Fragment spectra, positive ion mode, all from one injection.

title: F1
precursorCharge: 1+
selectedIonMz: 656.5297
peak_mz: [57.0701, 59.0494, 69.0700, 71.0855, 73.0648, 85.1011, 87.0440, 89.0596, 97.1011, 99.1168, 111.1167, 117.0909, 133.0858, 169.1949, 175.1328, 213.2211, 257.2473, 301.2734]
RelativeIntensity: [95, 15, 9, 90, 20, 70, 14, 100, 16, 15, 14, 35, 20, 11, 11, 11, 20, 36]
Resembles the [M+NH4]+ spectrum of Polidocanol (CCCCCCCCCCCCOCCOCCOCCOCCOCCOCCOCCOCCOCCO, m/z 600.4681); the precursor differs by +C4H8. Formula C34H70O10, [M+NH4]+. Most simply C4H8 more (longer chain), position undetermined. The link is tentative. tR 8.3 min.
Assigned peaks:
m/z 57.0701 C4H9+
m/z 69.0700 C5H9+
m/z 71.0855 C5H11+
m/z 73.0648 C4H9O+
m/z 85.1011 C6H13+
m/z 87.0440 C4H7O2+
m/z 97.1011 C7H13+
m/z 99.1168 C7H15+
m/z 111.1167 C8H15+
m/z 117.0909 C6H13O2+
m/z 169.1949 C12H25+
m/z 213.2211 C14H29O+
m/z 257.2473 C16H33O2+
m/z 301.2734 C18H37O3+

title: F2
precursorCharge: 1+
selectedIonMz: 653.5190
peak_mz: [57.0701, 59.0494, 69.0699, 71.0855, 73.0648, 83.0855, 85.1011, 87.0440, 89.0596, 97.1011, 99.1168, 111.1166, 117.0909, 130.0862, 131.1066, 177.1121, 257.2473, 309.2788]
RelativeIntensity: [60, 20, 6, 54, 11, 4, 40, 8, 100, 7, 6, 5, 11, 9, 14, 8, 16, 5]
Composition C35H73O10+; not identified further. Likely class: Organooxygen compounds. Confidence 0.97. tR 8.6 min.
Assigned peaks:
m/z 57.0701 C4H9+
m/z 59.0494 C3H7O+
m/z 69.0699 C5H9+
m/z 71.0855 C5H11+
m/z 73.0648 C4H9O+
m/z 83.0855 C6H11+
m/z 85.1011 C6H13+
m/z 87.0440 C4H7O2+
m/z 97.1011 C7H13+
m/z 99.1168 C7H15+
m/z 111.1166 C8H15+
m/z 117.0909 C6H13O2+
m/z 131.1066 C7H15O2+
m/z 257.2473 C16H33O2+
m/z 309.2788 C20H37O2+

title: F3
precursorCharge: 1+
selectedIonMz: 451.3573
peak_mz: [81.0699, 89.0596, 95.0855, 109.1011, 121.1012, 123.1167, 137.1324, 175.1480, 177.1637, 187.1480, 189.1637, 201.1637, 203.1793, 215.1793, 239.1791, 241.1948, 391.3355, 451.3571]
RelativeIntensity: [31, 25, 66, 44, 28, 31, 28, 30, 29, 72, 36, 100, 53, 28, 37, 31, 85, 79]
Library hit: methyl betulonate; C31H48O3; [M+H-H2O]+; O(C)C(=O)C12CCC(C(=C)C)C1C1CCC3C4(C)CCC(=O)C(C)(C)C4CCC3(C)C1(C)CC2. Belongs to Prenol lipids. tR 8.8 min.
Assigned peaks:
m/z 81.0699 C6H9+
m/z 95.0855 C7H11+
m/z 109.1011 C8H13+
m/z 121.1012 C9H13+
m/z 123.1167 C9H15+
m/z 137.1324 C10H17+
m/z 175.1480 C13H19+
m/z 177.1637 C13H21+
m/z 187.1480 C14H19+
m/z 189.1637 C14H21+
m/z 201.1637 C15H21+
m/z 203.1793 C15H23+
m/z 215.1793 C16H23+
m/z 239.1791 C18H23+
m/z 241.1948 C18H25+
m/z 391.3355 C29H43+ (loss of C2H4O2)
m/z 451.3571 C31H47O2+ (precursor)

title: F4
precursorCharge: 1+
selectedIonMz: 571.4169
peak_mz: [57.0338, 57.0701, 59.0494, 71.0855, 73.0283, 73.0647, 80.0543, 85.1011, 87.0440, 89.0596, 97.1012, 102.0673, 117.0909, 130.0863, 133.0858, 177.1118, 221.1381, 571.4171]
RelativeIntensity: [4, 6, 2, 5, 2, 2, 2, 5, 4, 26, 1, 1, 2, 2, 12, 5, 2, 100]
Likely formula C30H60O8 ([M+Na]+, ion C30H60NaO8+). Confidence 0.94. tR 9.0 min.
Assigned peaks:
m/z 57.0338 C3H5O+
m/z 57.0701 C4H9+
m/z 59.0494 C3H7O+
m/z 71.0855 C5H11+
m/z 73.0283 C3H5O2+
m/z 73.0647 C4H9O+
m/z 85.1011 C6H13+
m/z 87.0440 C4H7O2+
m/z 97.1012 C7H13+
m/z 117.0909 C6H13O2+
m/z 571.4171 C30H60NaO8+ (precursor)
Possible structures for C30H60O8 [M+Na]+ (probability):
CCCCCCCCCCCCCCCCCC(=O)OCCOCCOCCOCCOCCOCCO 0.18
other 0.82

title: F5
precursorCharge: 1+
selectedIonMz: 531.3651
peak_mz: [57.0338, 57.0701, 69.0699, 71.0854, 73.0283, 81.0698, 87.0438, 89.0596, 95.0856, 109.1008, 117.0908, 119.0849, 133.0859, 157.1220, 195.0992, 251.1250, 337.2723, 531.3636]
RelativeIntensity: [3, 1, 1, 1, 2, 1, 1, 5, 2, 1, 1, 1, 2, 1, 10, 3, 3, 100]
Likely formula C30H52O6 ([M+Na]+, ion C30H52NaO6+). Likely class: Glycerolipids. Confidence 0.96. tR 8.8 min.
Assigned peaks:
m/z 57.0338 C3H5O+
m/z 57.0701 C4H9+
m/z 69.0699 C5H9+
m/z 71.0854 C5H11+
m/z 73.0283 C3H5O2+
m/z 81.0698 C6H9+
m/z 87.0438 C4H7O2+
m/z 95.0856 C7H11+
m/z 109.1008 C8H13+
m/z 117.0908 C6H13O2+
m/z 119.0849 C9H11+
m/z 157.1220 C9H17O2+
m/z 195.0992 C9H16NaO3+
m/z 251.1250 C12H20NaO4+
m/z 337.2723 C21H37O3+
m/z 531.3636 C30H52NaO6+ (precursor)

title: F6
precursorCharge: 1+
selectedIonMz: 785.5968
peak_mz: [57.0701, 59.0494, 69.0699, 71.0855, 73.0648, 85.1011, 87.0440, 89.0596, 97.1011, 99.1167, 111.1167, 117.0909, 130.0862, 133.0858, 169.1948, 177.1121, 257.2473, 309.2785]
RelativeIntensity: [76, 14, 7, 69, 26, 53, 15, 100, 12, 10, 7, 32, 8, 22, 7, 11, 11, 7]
Composition C41H85O13+; not identified further. Likely class: Organooxygen compounds. Confidence 0.93. tR 8.5 min.
Assigned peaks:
m/z 57.0701 C4H9+
m/z 59.0494 C3H7O+
m/z 69.0699 C5H9+
m/z 71.0855 C5H11+
m/z 73.0648 C4H9O+
m/z 85.1011 C6H13+
m/z 87.0440 C4H7O2+
m/z 89.0596 C4H9O2+
m/z 97.1011 C7H13+
m/z 99.1167 C7H15+
m/z 111.1167 C8H15+
m/z 117.0909 C6H13O2+
m/z 133.0858 C6H13O3+
m/z 169.1948 C12H25+
m/z 177.1121 C8H17O4+
m/z 257.2473 C16H33O2+
m/z 309.2785 C20H37O2+

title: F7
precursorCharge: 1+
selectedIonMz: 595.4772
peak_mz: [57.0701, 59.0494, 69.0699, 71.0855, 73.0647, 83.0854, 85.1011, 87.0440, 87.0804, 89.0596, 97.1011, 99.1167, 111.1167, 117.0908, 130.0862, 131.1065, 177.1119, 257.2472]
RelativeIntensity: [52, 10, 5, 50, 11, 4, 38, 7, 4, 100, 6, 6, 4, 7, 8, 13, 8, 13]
Composition C32H67O9+; not identified further. Likely class: Organooxygen compounds. Confidence 1.00. tR 8.4 min.
Assigned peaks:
m/z 57.0701 C4H9+
m/z 59.0494 C3H7O+
m/z 69.0699 C5H9+
m/z 71.0855 C5H11+
m/z 73.0647 C4H9O+
m/z 85.1011 C6H13+
m/z 87.0440 C4H7O2+
m/z 97.1011 C7H13+
m/z 99.1167 C7H15+
m/z 111.1167 C8H15+
m/z 117.0908 C6H13O2+
m/z 131.1065 C7H15O2+
m/z 257.2472 C16H33O2+

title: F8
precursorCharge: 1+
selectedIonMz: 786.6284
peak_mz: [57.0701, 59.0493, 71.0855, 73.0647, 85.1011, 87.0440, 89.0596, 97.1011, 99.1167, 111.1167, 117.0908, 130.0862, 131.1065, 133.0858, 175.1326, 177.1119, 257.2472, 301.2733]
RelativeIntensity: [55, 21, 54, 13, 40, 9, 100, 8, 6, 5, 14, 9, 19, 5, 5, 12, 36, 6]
Likely formula C41H84O12 ([M+NH4]+, ion C41H88NO12+). Likely class: Organooxygen compounds. Confidence 0.92. tR 9.1 min.
Assigned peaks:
m/z 57.0701 C4H9+
m/z 59.0493 C3H7O+
m/z 71.0855 C5H11+
m/z 73.0647 C4H9O+
m/z 85.1011 C6H13+
m/z 87.0440 C4H7O2+
m/z 97.1011 C7H13+
m/z 99.1167 C7H15+
m/z 111.1167 C8H15+
m/z 117.0908 C6H13O2+
m/z 131.1065 C7H15O2+
m/z 175.1326 C9H19O3+
m/z 257.2472 C16H33O2+
m/z 301.2733 C18H37O3+
Possible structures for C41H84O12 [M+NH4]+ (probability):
CCCCCCCCCCCCOCC(C)OCC(C)OCC(C)OCC(C)OCC(C)OCC(C)OCC(C)OCCOCCOCCOCCO (in silico) 0.09
CCCCCCCCCCCCCCOCC(C)OCC(C)OCC(C)OCC(C)OCC(C)OCCOCCOCCOCCOCCOCCO 0.07
CCCCCCCCCCCCCOCC(C)OCC(C)OCC(C)OCC(C)OCC(C)OCC(C)OCCOCCOCCOCCOCCO 0.07
other 0.77

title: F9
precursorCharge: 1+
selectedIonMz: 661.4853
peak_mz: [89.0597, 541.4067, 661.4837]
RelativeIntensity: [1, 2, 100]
Likely formula C34H70O10 ([M+Na]+, ion C34H70NaO10+). Likely class: Organooxygen compounds. Another ion of the same compound would help confirm this. Confidence 0.92. tR 8.5 min.
Assigned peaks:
m/z 541.4067 C29H58NaO7+
m/z 661.4837 C34H70NaO10+ (precursor)

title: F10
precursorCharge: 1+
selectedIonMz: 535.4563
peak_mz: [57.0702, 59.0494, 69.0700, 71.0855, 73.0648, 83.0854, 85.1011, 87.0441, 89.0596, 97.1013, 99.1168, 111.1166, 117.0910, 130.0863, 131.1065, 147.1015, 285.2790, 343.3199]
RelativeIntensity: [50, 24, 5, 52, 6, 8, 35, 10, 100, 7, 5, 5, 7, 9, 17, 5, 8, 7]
Likely formula C30H62O7 ([M+H]+, ion C30H63O7+). Likely class: Organooxygen compounds. Confidence 0.95. tR 9.3 min.
Assigned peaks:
m/z 57.0702 C4H9+
m/z 59.0494 C3H7O+
m/z 69.0700 C5H9+
m/z 71.0855 C5H11+
m/z 73.0648 C4H9O+
m/z 83.0854 C6H11+
m/z 85.1011 C6H13+
m/z 87.0441 C4H7O2+
m/z 97.1013 C7H13+
m/z 99.1168 C7H15+
m/z 111.1166 C8H15+
m/z 117.0910 C6H13O2+
m/z 131.1065 C7H15O2+
m/z 147.1015 C7H15O3+
m/z 285.2790 C18H37O2+
m/z 343.3199 C21H43O3+
Possible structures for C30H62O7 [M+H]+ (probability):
CCCCCCCCCCCCCCCCCCOCCOCCOCCOCCOCCOCCO 0.50
other 0.50

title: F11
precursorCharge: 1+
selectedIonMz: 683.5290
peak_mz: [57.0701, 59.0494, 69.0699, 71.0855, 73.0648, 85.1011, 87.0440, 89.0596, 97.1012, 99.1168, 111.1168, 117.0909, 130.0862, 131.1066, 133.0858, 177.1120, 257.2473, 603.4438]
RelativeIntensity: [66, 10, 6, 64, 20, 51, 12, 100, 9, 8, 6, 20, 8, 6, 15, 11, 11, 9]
Likely formula C36H74O11 ([M+H]+, ion C36H75O11+). Likely class: Organooxygen compounds. Confidence 0.94. tR 8.3 min.
Assigned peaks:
m/z 57.0701 C4H9+
m/z 59.0494 C3H7O+
m/z 69.0699 C5H9+
m/z 71.0855 C5H11+
m/z 73.0648 C4H9O+
m/z 85.1011 C6H13+
m/z 87.0440 C4H7O2+
m/z 89.0596 C4H9O2+
m/z 97.1012 C7H13+
m/z 99.1168 C7H15+
m/z 111.1168 C8H15+
m/z 117.0909 C6H13O2+
m/z 131.1066 C7H15O2+
m/z 133.0858 C6H13O3+
m/z 177.1120 C8H17O4+
m/z 257.2473 C16H33O2+
Possible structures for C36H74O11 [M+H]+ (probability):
CCCCCCCCCCCCCCCCOCCOCCOCCOCCOCCOCCOCCOCCOCCOCCO 0.49
CCCCCCCCCCCCCCOCC(C)OCC(C)OCCOCCOCCOCCOCCOCCOCCOCCO (in silico) 0.03
other 0.48

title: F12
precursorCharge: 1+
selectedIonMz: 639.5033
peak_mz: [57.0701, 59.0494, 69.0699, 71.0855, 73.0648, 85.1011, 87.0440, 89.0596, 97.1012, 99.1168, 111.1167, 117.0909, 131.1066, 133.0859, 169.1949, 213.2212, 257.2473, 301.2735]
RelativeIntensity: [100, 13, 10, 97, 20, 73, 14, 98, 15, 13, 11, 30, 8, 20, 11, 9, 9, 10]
Likely formula C34H70O10 ([M+H]+, ion C34H71O10+). Likely class: Organooxygen compounds. Confidence 0.97. tR 8.3 min.
Assigned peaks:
m/z 57.0701 C4H9+
m/z 59.0494 C3H7O+
m/z 69.0699 C5H9+
m/z 71.0855 C5H11+
m/z 73.0648 C4H9O+
m/z 85.1011 C6H13+
m/z 87.0440 C4H7O2+
m/z 97.1012 C7H13+
m/z 99.1168 C7H15+
m/z 111.1167 C8H15+
m/z 117.0909 C6H13O2+
m/z 131.1066 C7H15O2+
m/z 169.1949 C12H25+
m/z 213.2212 C14H29O+
m/z 257.2473 C16H33O2+
m/z 301.2735 C18H37O3+
Possible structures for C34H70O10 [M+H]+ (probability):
CCCCCCCCCCCCOCC(C)OCC(C)OCC(C)OCC(C)OCCOCCOCCOCCOCCO 0.10
CCCCCCCCCCCCCCCCOCCOCCOCCOCCOCCOCCOCCOCCOCCO 0.04
other 0.86

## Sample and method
Source given for the study: built environment
Acquired on: Q Exactive
Material: metal surface swab
Surface location: fridge handle
Setting: office building
Extract: 50% ethanol
Method: C18 positive ESI Q Exactive Plus
Dataset: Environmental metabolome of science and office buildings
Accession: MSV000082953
